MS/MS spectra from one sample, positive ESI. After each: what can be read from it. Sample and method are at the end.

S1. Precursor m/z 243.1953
55.0549[25];67.0549[43] <C5H7+ (C9H20O3 lost)>;69.0705[86] <C5H9+ (C9H18O3 lost)>;71.0498[32];81.0704[154] <C6H9+ (C8H18O3 lost)>;83.0861[229] <C6H11+ (C8H16O3 lost)>;85.0653[29];93.0704[48] <C7H9+ (C7H18O3 lost)>;95.0860[382] <C7H11+ (C7H16O3 lost)>;97.0652[26];97.1016[78] <C7H13+ (C7H14O3 lost)>;101.0966[29];107.0857[24];109.1015[309] <C8H13+ (C6H14O3 lost)>;111.0808[37];119.0857[39];123.1169[69] <C9H15+ (C5H12O3 lost)>;133.1013[37];135.1169[81];147.1168[45] <C11H15+ (C3H12O3 lost)>;165.1638[188] <C12H21+ (C2H6O3 lost)>;175.1481[167] <C13H19+ (CH8O3 lost)>;183.1744[57] <C12H23O+ (C2H4O2 lost)>;193.1587[50] <C13H21O+ (CH6O2 lost)>;211.1690[54] <C13H23O2+ (CH4O lost)>;216.8073[97];229.1797[1000] <C13H25O3+ (CH2 lost)>;243.1955[28] <C14H27O3+ precursor>.
-> Ion C14H27O3+, likely [M+H]+ of C14H26O3; structure open. Estimated probability 0.98. tR 589 s.
Candidates for C14H26O3 [M+H]+, with the chance of each: methyl 11-oxotridecanoate, CCC(=O)CCCCCCCCCC(=O)OC 0.14; not listed 0.86

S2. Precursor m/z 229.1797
57.0705[58] <C4H9+ (C9H16O3 lost)>;67.0549[101] <C5H7+ (C8H18O3 lost)>;69.0705[127] <C5H9+ (C8H16O3 lost)>;71.0497[48] <C4H7O+ (C9H18O2 lost)>;81.0704[326] <C6H9+ (C7H16O3 lost)>;83.0861[390] <C6H11+ (C7H14O3 lost)>;85.0652[47] <C5H9O+ (C8H16O2 lost)>;93.0704[84] <C7H9+ (C6H16O3 lost)>;95.0860[589] <C7H11+ (C6H14O3 lost)>;97.0650[55] <C6H9O+ (C7H16O2 lost)>;97.1015[146] <C7H13+ (C6H12O3 lost)>;105.0702[48] <C8H9+ (C5H16O3 lost)>;109.1015[532] <C8H13+ (C5H12O3 lost)>;111.0805[69] <C7H11O+ (C6H14O2 lost)>;119.0857[76] <C9H11+ (C4H14O3 lost)>;123.1169[99] <C9H15+ (C4H10O3 lost)>;133.1012[92] <C10H13+ (C3H12O3 lost)>;135.1168[138] <C10H15+ (C3H10O3 lost)>;147.1167[95] <C11H15+ (C2H10O3 lost)>;161.1323[55] <C12H17+ (CH8O3 lost)>;165.1636[233] <C12H21+ (CH2O2 + H2O lost)>;175.1480[237] <C13H19+ (3 H2O lost)>;179.1426[46] <C12H19O+ (CH6O2 lost)>;183.1742[78] <C12H23O+ (CH2O2 lost)>;211.1691[63] <C13H23O2+ (H2O lost)>;215.7607[213];215.7740[101];229.1797[1000] <C13H25O3+ precursor>.
-> Composition C13H25O3+; not identified further. Estimated probability 1.00. Co-elutes with S1, which gives this ion as a fragment: possibly formed in the source. tR 589 s.

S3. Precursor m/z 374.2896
81.0705[306] <C6H9+>;85.0653[604] <C5H9O+>;93.0705[296] <C7H9+>;95.0859[545] <C7H11+>;97.1016[375] <C7H13+>;107.0859[384] <C8H11+>;109.1015[406] <C8H13+>;111.0808[281] <C7H11O+>;121.1013[341] <C9H13+>;123.1172[305] <C9H15+>;125.0963[771] <C8H13O+>;135.0805[280] <C9H11O+>;139.0752[244] <C8H11O2+>;141.0910[336] <C8H13O2+>;189.1125[278] <C9H17O4+ (C11H23NO lost)>;203.1278[1000] <C10H19O4+ (C10H21NO lost)>;249.1120[403];279.2320[364] <C18H31O2+ (C2H9NO3 lost)>;289.2154[293];293.1742[359];293.2479[253] <C19H33O2+ (CH7NO3 lost)>;307.2261[265] <C19H31O3+ (CH9NO2 lost)>;325.2007[293];325.2358[844];333.2040[493];356.1935[342];356.2235[311];357.2047[249].
-> Ion C20H40NO5+, likely [M+NH4]+ of C20H36O5; structure open. Estimated probability 0.91. tR 589 s.
Candidates for C20H36O5 [M+NH4]+, with the chance of each: 10-decanoyloxy-10-oxodecanoic acid, CCCCCCCCCC(=O)OC(=O)CCCCCCCCC(=O)O 0.17; not listed 0.83

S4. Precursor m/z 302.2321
81.0705[28];83.0862[26];93.0703[28];95.0860[35];97.1016[23];107.0858[29];109.1014[31];119.0857[32];121.1014[52] <C9H13+ (C7H19NO4 lost)>;123.1171[26];133.1012[66] <C10H13+ (C6H19NO4 lost)>;137.0961[29];147.1166[21];151.1117[30];165.1636[22];189.1637[150] <C14H21+ (C2H11NO4 lost)>;199.1481[39];207.1743[106] <C14H23O+ (C2H9NO3 lost)>;217.1585[47] <C15H21O+ (CH11NO3 lost)>;235.1690[219] <C15H23O2+ (CH9NO2 lost)>;253.1796[74] <C15H25O3+ (CH7NO lost)>;271.1900[1000] <C15H27O4+ (CH5N lost)>;285.2058[77] <C16H29O4+ (NH3 lost)>.
-> Composition C16H32NO4+; not identified further. Estimated probability 1.00. tR 590 s.

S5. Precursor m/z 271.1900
67.0549[47] <C5H7+>;69.0706[63] <C5H9+>;81.0704[80] <C6H9+ (C9H18O4 lost)>;83.0861[85] <C6H11+ (C9H16O4 lost)>;93.0703[113] <C7H9+ (C8H18O4 lost)>;95.0860[125] <C7H11+ (C8H16O4 lost)>;97.1016[76] <C7H13+ (C8H14O4 lost)>;107.0858[85] <C8H11+ (C7H16O4 lost)>;109.1014[99] <C8H13+ (C7H14O4 lost)>;111.1172[42] <C8H15+ (C7H12O4 lost)>;119.0857[88] <C9H11+ (C6H16O4 lost)>;121.1013[111] <C9H13+ (C6H14O4 lost)>;123.0805[46] <C8H11O+ (C7H16O3 lost)>;123.1170[65] <C9H15+ (C6H12O4 lost)>;133.1012[188] <C10H13+ (C5H14O4 lost)>;135.1167[57] <C10H15+ (C5H12O4 lost)>;137.0961[81] <C9H13O+ (C6H14O3 lost)>;147.1168[47] <C11H15+ (C4H12O4 lost)>;151.1118[75] <C10H15O+ (C5H12O3 lost)>;165.1639[42] <C12H21+ (C3H6O4 lost)>;189.1637[300] <C14H21+ (CH6O4 lost)>;199.1479[81] <C15H19+ (H8O4 lost)>;207.1743[179] <C14H23O+ (CH2O2 + H2O lost)>;215.9308[96];217.1586[79] <C15H21O+ (3 H2O lost)>;235.1691[328] <C15H23O2+ (2 H2O lost)>;253.1800[83] <C15H25O3+ (H2O lost)>;271.1901[1000] <C15H27O4+ precursor>.
-> Composition C15H27O4+; not identified further. Class: Fatty Acyls. Estimated probability 1.00. Co-elutes with S4, which gives this ion as a fragment: possibly formed in the source. tR 590 s.

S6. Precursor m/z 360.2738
69.0706[283] <C5H9+>;81.0705[689] <C6H9+>;83.0861[427] <C6H11+>;93.0703[448] <C7H9+>;95.0859[542] <C7H11+>;97.1016[354] <C7H13+>;107.0859[422] <C8H11+>;109.1015[661] <C8H13+>;121.1014[481] <C9H13+>;125.0959[663] <C8H13O+>;126.0997[422];135.1167[315] <C10H15+>;139.1117[527] <C9H15O+>;189.1121[434] <C9H17O4+ (C10H21NO lost)>;190.1156[320];203.1275[785] <C10H19O4+ (C9H19NO lost)>;204.1310[878];217.1436[285] <C11H21O4+ (C8H17NO lost)>;218.1466[463];229.1955[391] <C17H25+ (C2H13NO5 lost)>;247.2053[689] <C17H27O+ (C2H11NO4 lost)>;265.2159[739] <C17H29O2+ (C2H9NO3 lost)>;275.2004[459] <C18H27O2+ (CH11NO3 lost)>;279.2318[1000] <C18H31O2+ (CH7NO3 lost)>;293.2109[797] <C18H29O3+ (CH9NO2 lost)>;311.2214[551] <C18H31O4+ (CH7NO lost)>;319.2242[358];325.2371[465] <C19H33O4+ (H2O + NH3 lost)>.
-> Ion C19H38NO5+, likely [M+NH4]+ of C19H34O5; structure open. Estimated probability 0.93. tR 590 s.

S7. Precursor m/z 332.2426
81.0704[25];95.0860[50] <C7H11+>;109.1015[22];111.0443[110] <C6H7O2+>;121.1013[25];135.1168[23];153.0909[20];163.1480[21];173.1326[22];177.1637[44] <C13H21+ (C4H13NO5 lost)>;187.1480[34];195.1742[240] <C13H23O+ (C4H11NO4 lost)>;205.1586[33];215.1430[27];215.8247[41];223.1690[117] <C14H23O2+ (C3H11NO3 lost)>;233.1534[31];251.1639[274] <C15H23O3+ (C2H11NO2 lost)>;269.1744[1000] <C15H25O4+ (C2H9NO lost)>;283.1901[228] <C16H27O4+ (CH7NO lost)>.
-> Composition C17H34NO5+; not identified further. Estimated probability 1.00. tR 592 s.

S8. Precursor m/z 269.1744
57.0706[43] <C4H9+>;67.0549[84] <C5H7+>;69.0705[52] <C5H9+>;81.0704[151] <C6H9+ (C9H16O4 lost)>;83.0497[70] <C5H7O+ (C10H18O3 lost)>;83.0860[58] <C6H11+ (C9H14O4 lost)>;85.1017[69] <C6H13+ (C9H12O4 lost)>;93.0703[73] <C7H9+ (C8H16O4 lost)>;95.0859[185] <C7H11+ (C8H14O4 lost)>;97.1016[50] <C7H13+ (C8H12O4 lost)>;107.0857[78] <C8H11+ (C7H14O4 lost)>;109.1014[97] <C8H13+ (C7H12O4 lost)>;111.0443[240] <C6H7O2+ (C9H18O2 lost)>;113.0963[94] <C7H13O+ (C8H12O3 lost)>;121.1013[122] <C9H13+ (C6H12O4 lost)>;123.1169[69] <C9H15+ (C6H10O4 lost)>;125.0961[132] <C8H13O+ (C7H12O3 lost)>;135.1167[93] <C10H15+ (C5H10O4 lost)>;141.1273[214] <C9H17O+ (C6H8O3 lost)>;155.1065[1000] <C9H15O2+ (C6H10O2 lost)>;177.1637[77] <C13H21+ (C2H4O4 lost)>;195.1742[390] <C13H23O+ (C2H2O3 lost)>;223.1691[133] <C14H23O2+ (CH2O2 lost)>;223.2053[242];233.1895[45];251.1639[267] <C15H23O3+ (H2O lost)>;251.2002[190];269.1745[425] <C15H25O4+ precursor>.
-> Composition C15H25O4+; not identified further. Estimated probability 0.99. Co-elutes with S7, which gives this ion as a fragment: possibly formed in the source. tR 593 s.

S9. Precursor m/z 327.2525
57.0706[275] <C4H9+>;67.0549[302] <C5H7+>;69.0705[656] <C5H9+>;81.0705[798] <C6H9+>;83.0861[524] <C6H11+>;93.0704[201] <C7H9+>;95.0859[1000] <C7H11+>;97.1015[495] <C7H13+>;107.0858[351] <C8H11+>;109.1014[802] <C8H13+>;119.0856[249] <C9H11+>;121.1012[394] <C9H13+>;123.1170[443] <C9H15+>;133.1010[269] <C10H13+ (C9H22O4 lost)>;135.1168[401] <C10H15+ (C9H20O4 lost)>;137.0961[240] <C9H13O+ (C10H22O3 lost)>;147.1167[217] <C11H15+ (C8H20O4 lost)>;149.1323[279];155.1067[236];217.1951[273] <C16H25+ (C3H10O4 lost)>;220.9650[320];263.2368[281] <C18H31O+ (CH2O2 + H2O lost)>;277.2166[274];291.2315[704] <C19H31O2+ (2 H2O lost)>;295.2267[220];309.1851[198];309.2417[253] <C19H33O3+ (H2O lost)>;327.2514[919] <C19H35O4+ precursor>.
-> Formula C19H34O4, ion [M+H]+. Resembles Neodihydroprotolichesterinic acid (CC1C(=O)OC(CCCCCCCCCC(C)(C)C)C1C(=O)O) but not peak for peak; possibly an isomer. The isomer Nephromopsic acid (CCCCCCCCCCCCCC1OC(=O)C(C)C1C(=O)O) fits about as well. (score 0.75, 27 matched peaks). tR 594 s.

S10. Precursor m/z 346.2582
67.0549[99] <C5H7+>;81.0704[145] <C6H9+>;83.0860[46] <C6H11+>;95.0859[221] <C7H11+>;97.1016[53] <C7H13+>;107.0859[42] <C8H11+>;109.1014[130] <C8H13+>;119.0857[42] <C9H11+>;121.1013[171] <C9H13+>;123.1169[84] <C9H15+>;133.1011[56] <C10H13+>;135.1168[149] <C10H15+>;137.0960[69] <C9H13O+>;145.1012[44] <C11H13+>;201.1636[359] <C15H21+ (C3H15NO5 lost)>;203.1793[154] <C15H23+ (C3H13NO5 lost)>;219.1742[301] <C15H23O+ (C3H13NO4 lost)>;221.1898[138] <C15H25O+ (C3H11NO4 lost)>;229.1585[56] <C16H21O+ (C2H15NO4 lost)>;237.1848[67] <C15H25O2+ (C3H11NO3 lost)>;247.1690[127] <C16H23O2+ (C2H13NO3 lost)>;251.2003[1000] <C16H27O2+ (C2H9NO3 lost)>;253.2159[123] <C16H29O2+ (C2H7NO3 lost)>;265.1796[144] <C16H25O3+ (C2H11NO2 lost)>;283.1899[91] <C16H27O4+ (C2H9NO lost)>;297.2056[275] <C17H29O4+ (CH7NO lost)>;315.2160[39];329.2318[88] <C18H33O5+ (NH3 lost)>.
-> Composition C18H36NO5+; not identified further. Estimated probability 1.00. tR 595 s.

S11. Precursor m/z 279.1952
145.1011[100] <C11H13+ (C6H14O3 lost)>;149.0234[21];159.1168[98] <C12H15+ (C5H12O3 lost)>;191.1065[89] <C12H15O2+ (C5H12O lost)>;201.1636[154] <C15H21+ (C2H6O3 lost)>;205.1222[61] <C13H17O2+ (C4H10O lost)>;219.1742[47] <C15H23O+ (C2H4O2 lost)>;247.1690[1000] <C16H23O2+ (CH4O lost)>;279.1948[99] <C17H27O3+ precursor>.
-> Composition C17H27O3+; not identified further. Estimated probability 1.00. tR 598 s.

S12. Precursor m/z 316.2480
69.0702[21];95.0860[28];97.1012[23];119.0854[21];121.1009[23];123.1166[22];137.0956[23];147.1166[36];151.1114[21];155.1067[37];165.1274[33];183.1377[26];187.1118[64];188.1150[125];203.1793[92] <C15H23+ (C2H11NO4 lost)>;213.1640[37];220.9624[35];221.1897[156] <C15H25O+ (C2H9NO3 lost)>;231.1745[70] <C16H23O+ (CH11NO3 lost)>;239.2006[40];249.1847[1000] <C16H25O2+ (CH9NO2 lost)>;253.2161[21];267.1952[290] <C16H27O3+ (CH7NO lost)>;270.1933[22];281.2109[118] <C17H29O3+ (H2O + NH3 lost)>;285.2057[286] <C16H29O4+ (CH5N lost)>;299.2215[124] <C17H31O4+ (NH3 lost)>.
-> Composition C17H34NO4+; not identified further. Estimated probability 1.00. tR 598 s.

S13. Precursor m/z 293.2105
57.0706[147] <C4H9+>;67.0549[141] <C5H7+>;69.0705[120] <C5H9+>;71.0861[203] <C5H11+>;81.0704[252] <C6H9+>;83.0860[110] <C6H11+>;85.0652[120] <C5H9O+>;93.0703[134] <C7H9+>;95.0495[135] <C6H7O+ (C12H22O2 lost)>;95.0860[259] <C7H11+ (C11H18O3 lost)>;99.0808[260] <C6H11O+ (C12H18O2 lost)>;105.0703[138] <C8H9+ (C10H20O3 lost)>;107.0858[146] <C8H11+ (C10H18O3 lost)>;109.1014[276] <C8H13+ (C10H16O3 lost)>;119.0857[103] <C9H11+ (C9H18O3 lost)>;121.1012[125] <C9H13+ (C9H16O3 lost)>;123.0806[114] <C8H11O+ (C10H18O2 lost)>;133.1012[151] <C10H13+ (C8H16O3 lost)>;137.0961[103] <C9H13O+ (C9H16O2 lost)>;147.1166[127] <C11H15+ (C7H14O3 lost)>;149.0961[199] <C10H13O+ (C8H16O2 lost)>;151.1117[195] <C10H15O+ (C8H14O2 lost)>;173.1324[110] <C13H17+ (C5H12O3 lost)>;177.1274[187] <C12H17O+ (C6H12O2 lost)>;191.1428[182] <C13H19O+ (C5H10O2 lost)>;257.1899[128] <C18H25O+ (2 H2O lost)>;275.2003[876] <C18H27O2+ (H2O lost)>;293.2102[1000] <C18H29O3+ precursor>.
-> Composition C18H29O3+; not identified further. Possibly formed in the source. Estimated probability 0.99. tR 600 s.

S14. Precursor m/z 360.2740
67.0549[116] <C5H7+>;81.0704[308] <C6H9+>;83.0861[217] <C6H11+>;95.0860[250] <C7H11+>;97.1016[122] <C7H13+>;105.0338[189] <C7H5O+>;107.0858[111] <C8H11+>;109.1014[854] <C8H13+>;111.0807[131] <C7H11O+>;121.1016[136] <C9H13+>;123.1170[614] <C9H15+>;125.0962[213] <C8H13O+>;127.1118[118] <C8H15O+>;133.1013[181] <C10H13+>;137.1323[132] <C10H17+>;139.1117[101] <C9H15O+>;151.1118[101] <C10H15O+>;163.0753[409] <C10H11O2+ (C9H27NO3 lost)>;169.1222[150] <C10H17O2+ (C9H21NO3 lost)>;173.1173[237] <C9H17O3+ (C10H21NO2 lost)>;187.1327[1000] <C10H19O3+ (C9H19NO2 lost)>;189.1120[132] <C9H17O4+ (C10H21NO lost)>;201.1483[416] <C11H21O3+ (C8H17NO2 lost)>;203.1279[108] <C10H19O4+ (C9H19NO lost)>;265.2161[387] <C17H29O2+ (C2H9NO3 lost)>;293.2107[201] <C18H29O3+ (CH9NO2 lost)>;311.2214[741] <C18H31O4+ (CH7NO lost)>;343.2475[211] <C19H35O5+ (NH3 lost)>.
-> Composition C19H38NO5+; not identified further. Estimated probability 1.00. tR 602 s.

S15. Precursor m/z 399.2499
55.0550[217] <C4H7+>;57.0706[575] <C4H9+ (piece *CCCC)>;59.0499[56] <C3H7O+>;83.0861[282] <C6H11+>;98.9846[120] <H4O4P+>;101.0965[443] <C6H13O+ (piece *CCOCCCC)>;124.9999[52] <C2H6O4P+>;142.1226[32];143.0103[133] <C2H8O5P+>;199.0728[1000] <C6H16O5P+>;217.1477[74];243.0996[28];299.1614[574] <C12H28O6P+ (piece *OP(=O)(OCCOCCCC)OCCOCCCC)>;399.2503[166] <C18H40O7P+ precursor>.
-> [M+H]+ of C18H39O7P: Tri(butoxyethyl)phosphate, CCCCOCCOP(=O)(OCCOCCCC)OCCOCCCC. Class: Organic phosphoric acids and derivatives. Estimated probability 0.97. tR 603 s.
Candidates for C18H39O7P [M+H]+, with the chance of each: Tri(butoxyethyl)phosphate, CCCCOCCOP(=O)(OCCOCCCC)OCCOCCCC 0.97; not listed 0.03

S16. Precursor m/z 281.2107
67.0549[43] <C5H7+>;69.0706[39];71.0862[48] <C5H11+>;81.0704[72] <C6H9+>;95.0860[80] <C7H11+ (C10H18O3 lost)>;97.0652[34];99.0809[56] <C6H11O+ (C11H18O2 lost)>;107.0858[44] <C8H11+ (C9H18O3 lost)>;109.1015[61] <C8H13+ (C9H16O3 lost)>;111.0443[76] <C6H7O2+ (C11H22O lost)>;119.0857[36];121.1013[53] <C9H13+ (C8H16O3 lost)>;123.0805[41] <C8H11O+ (C9H18O2 lost)>;123.1170[48] <C9H15+ (C8H14O3 lost)>;133.1012[67] <C10H13+ (C7H16O3 lost)>;135.1169[77] <C10H15+ (C7H14O3 lost)>;137.0960[87] <C9H13O+ (C8H16O2 lost)>;147.1167[66] <C11H15+ (C6H14O3 lost)>;151.1117[86] <C10H15O+ (C7H14O2 lost)>;203.1795[79] <C15H23+ (C2H6O3 lost)>;207.1380[35];213.1636[58] <C16H21+ (CH8O3 lost)>;221.1898[260] <C15H25O+ (C2H4O2 lost)>;231.1742[68] <C16H23O+ (CH6O2 lost)>;249.1490[72];249.1847[1000] <C16H25O2+ (CH4O lost)>;263.2003[167] <C17H27O2+ (H2O lost)>;281.2108[448] <C17H29O3+ precursor>.
-> Composition C17H29O3+; not identified further. Estimated probability 1.00. tR 604 s.

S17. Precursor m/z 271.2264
55.0549[128] <C4H7+>;57.0706[140] <C4H9+>;67.0549[135] <C5H7+>;69.0705[407] <C5H9+>;71.0497[84] <C4H7O+>;81.0704[549] <C6H9+ (C10H22O3 lost)>;83.0861[543] <C6H11+ (C10H20O3 lost)>;93.0702[119] <C7H9+ (C9H22O3 lost)>;95.0860[877] <C7H11+ (C9H20O3 lost)>;97.1016[335] <C7H13+ (C9H18O3 lost)>;109.1014[688] <C8H13+ (C8H18O3 lost)>;111.1171[185] <C8H15+ (C8H16O3 lost)>;119.0857[72] <C9H11+ (C7H20O3 lost)>;121.0649[133];121.1013[134] <C9H13+ (C7H18O3 lost)>;123.1169[309] <C9H15+ (C7H16O3 lost)>;133.1011[75] <C10H13+ (C6H18O3 lost)>;135.1168[256] <C10H15+ (C6H16O3 lost)>;137.1324[175] <C10H17+ (C6H14O3 lost)>;151.1482[89] <C11H19+ (C5H12O3 lost)>;161.1324[96];207.2107[196] <C15H27+ (CH2O2 + H2O lost)>;217.1949[165] <C16H25+ (3 H2O lost)>;225.2213[95] <C15H29O+ (CH2O2 lost)>;235.2056[235] <C16H27O+ (2 H2O lost)>;253.1586[84];253.2163[155] <C16H29O2+ (H2O lost)>;271.2267[1000] <C16H31O3+ precursor>.
-> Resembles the [M+H-H2O]+ spectrum of 8-hydroxy-8-(3-octyloxiran-2-yl)octanoic acid (CCCCCCCCC1OC1C(O)CCCCCCC(=O)O, m/z 297.2424); the precursor differs by -C2H2. That gives C16H31O3+. Treat the relationship as a lead only. tR 607 s.

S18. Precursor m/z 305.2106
105.0702[35];119.0857[208] <C9H11+ (C10H18O3 lost)>;131.0855[20];133.1011[78] <C10H13+ (C9H16O3 lost)>;143.0855[35];145.1011[20];161.0960[158] <C11H13O+ (C8H16O2 lost)>;215.8658[37];245.1898[155] <C17H25O+ (C2H4O2 lost)>;255.1741[41] <C18H23O+ (CH6O2 lost)>;273.1845[1000] <C18H25O2+ (CH4O lost)>;305.2104[124] <C19H29O3+ precursor>.
-> Composition C19H29O3+; not identified further. Estimated probability 1.00. tR 608 s.
Candidates for C19H28O3 [M+H]+, with the chance of each: CCC=CC=C1C(=O)C=CC1CCCCCCCC(=O)OC 0.21; not listed 0.79

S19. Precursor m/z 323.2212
69.0705[156] <C5H9+>;81.0704[157] <C6H9+>;83.0861[112] <C6H11+>;85.0654[104] <C5H9O+>;93.0704[150] <C7H9+>;95.0860[263] <C7H11+>;107.0859[149] <C8H11+>;109.1014[217] <C8H13+>;111.0806[120] <C7H11O+>;119.0858[112] <C9H11+>;121.1013[171] <C9H13+>;123.0806[132] <C8H11O+>;123.1171[131] <C9H15+>;133.1013[94] <C10H13+ (C9H18O4 lost)>;135.1169[157] <C10H15+ (C9H16O4 lost)>;137.0962[99] <C9H13O+ (C10H18O3 lost)>;139.0753[185] <C8H11O2+ (C11H20O2 lost)>;151.1117[90] <C10H15O+ (C9H16O3 lost)>;191.1433[99] <C13H19O+ (C6H12O3 lost)>;221.1535[272] <C14H21O2+ (C5H10O2 lost)>;245.1906[160] <C17H25O+ (C2H6O3 lost)>;263.2003[123] <C17H27O2+ (C2H4O2 lost)>;273.1847[261] <C18H25O2+ (CH6O2 lost)>;279.1943[103];291.1951[1000] <C18H27O3+ (CH4O lost)>;305.2109[275] <C19H29O3+ (H2O lost)>;305.2473[164];323.2204[990] <C19H31O4+ precursor>.
-> Composition C19H31O4+; not identified further. Estimated probability 1.00. tR 610 s.

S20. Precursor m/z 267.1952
67.0548[188] <C5H7+>;69.0705[352] <C5H9+ (C11H18O3 lost)>;81.0704[601] <C6H9+ (C10H18O3 lost)>;83.0861[332] <C6H11+ (C10H16O3 lost)>;93.0703[497] <C7H9+ (C9H18O3 lost)>;95.0860[559] <C7H11+ (C9H16O3 lost)>;97.1016[341] <C7H13+ (C9H14O3 lost)>;107.0858[477] <C8H11+ (C8H16O3 lost)>;109.0651[845] <C7H9O+ (C9H18O2 lost)>;109.1014[451] <C8H13+ (C8H14O3 lost)>;119.0857[264] <C9H11+ (C7H16O3 lost)>;121.1013[623] <C9H13+ (C7H14O3 lost)>;123.1170[243] <C9H15+ (C7H12O3 lost)>;125.0961[168] <C8H13O+ (C8H14O2 lost)>;133.1012[357] <C10H13+ (C6H14O3 lost)>;135.0803[166] <C9H11O+ (C7H16O2 lost)>;135.1169[274] <C10H15+ (C6H12O3 lost)>;137.0961[184] <C9H13O+ (C7H14O2 lost)>;147.1166[344] <C11H15+ (C5H12O3 lost)>;153.0909[315] <C9H13O2+ (C7H14O lost)>;179.1428[166] <C12H19O+ (C4H8O2 lost)>;189.1637[173] <C14H21+ (C2H6O3 lost)>;203.1793[287] <C15H23+ (CH2O2 + H2O lost)>;207.1744[182] <C14H23O+ (C2H4O2 lost)>;221.1899[220] <C15H25O+ (CH2O2 lost)>;235.1690[1000] <C15H23O2+ (CH4O lost)>;249.1847[523] <C16H25O2+ (H2O lost)>;267.1954[415] <C16H27O3+ precursor>.
-> Composition C16H27O3+; not identified further. Estimated probability 0.99. tR 610 s.

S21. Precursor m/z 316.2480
81.0705[78] <C6H9+>;85.1017[43] <C6H13+>;93.0704[66] <C7H9+>;95.0860[87] <C7H11+>;107.0861[50] <C8H11+>;109.1013[101] <C8H13+>;113.0964[88] <C7H13O+>;119.0859[40];121.1013[102] <C9H13+ (C8H21NO4 lost)>;133.1013[66] <C10H13+ (C7H21NO4 lost)>;135.1167[48] <C10H15+ (C7H19NO4 lost)>;137.0962[50] <C9H13O+ (C8H21NO3 lost)>;141.0908[40];147.1169[64] <C11H15+ (C6H19NO4 lost)>;203.1793[155] <C15H23+ (C2H11NO4 lost)>;216.0839[103];216.0970[362];221.1898[97] <C15H25O+ (C2H9NO3 lost)>;225.0901[38];231.1740[51] <C16H23O+ (CH11NO3 lost)>;249.1848[413] <C16H25O2+ (CH9NO2 lost)>;267.1953[222] <C16H27O3+ (CH7NO lost)>;270.1489[46];281.2114[68] <C17H29O3+ (H2O + NH3 lost)>;284.1935[60];285.2057[1000] <C16H29O4+ (CH5N lost)>;299.2206[123];301.7054[44].
-> Ion C17H34NO4+, likely [M+NH4]+ of C17H30O4; structure open. Estimated probability 0.95. tR 611 s.

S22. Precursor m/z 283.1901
67.0549[191] <C5H7+>;69.0705[119] <C5H9+>;81.0704[316] <C6H9+>;83.0497[200] <C5H7O+>;83.0860[128] <C6H11+>;85.0290[99] <C4H5O2+ (C12H22O2 lost)>;93.0703[223] <C7H9+ (C9H18O4 lost)>;95.0860[495] <C7H11+ (C9H16O4 lost)>;97.1015[125] <C7H13+ (C9H14O4 lost)>;107.0858[192] <C8H11+ (C8H16O4 lost)>;109.1014[391] <C8H13+ (C8H14O4 lost)>;111.0443[689] <C6H7O2+ (C10H20O2 lost)>;121.1014[286] <C9H13+ (C7H14O4 lost)>;123.1171[134] <C9H15+ (C7H12O4 lost)>;133.1013[102] <C10H13+ (C6H14O4 lost)>;135.0802[99] <C9H11O+ (C7H16O3 lost)>;135.1169[214] <C10H15+ (C6H12O4 lost)>;155.1066[245] <C9H15O2+ (C7H12O2 lost)>;191.1793[181] <C14H23+ (C2H4O4 lost)>;209.1898[898] <C14H25O+ (C2H2O3 lost)>;219.1738[100];220.9610[102];237.1847[444] <C15H25O2+ (CH2O2 lost)>;247.1691[111] <C16H23O2+ (2 H2O lost)>;251.2006[106];265.1797[845] <C16H25O3+ (H2O lost)>;265.2154[203];283.1899[1000] <C16H27O4+ precursor>.
-> Composition C16H27O4+; not identified further. Estimated probability 1.00. tR 613 s.

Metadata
Source given for the study: environmental samples
Sample: material: algae extract 45% in marine DOM; extract: PPL solid-phase extraction; method: laboratory 8
Project: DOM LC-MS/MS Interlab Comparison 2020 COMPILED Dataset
Keywords: Dissolved Organic Matter, interlab comparison
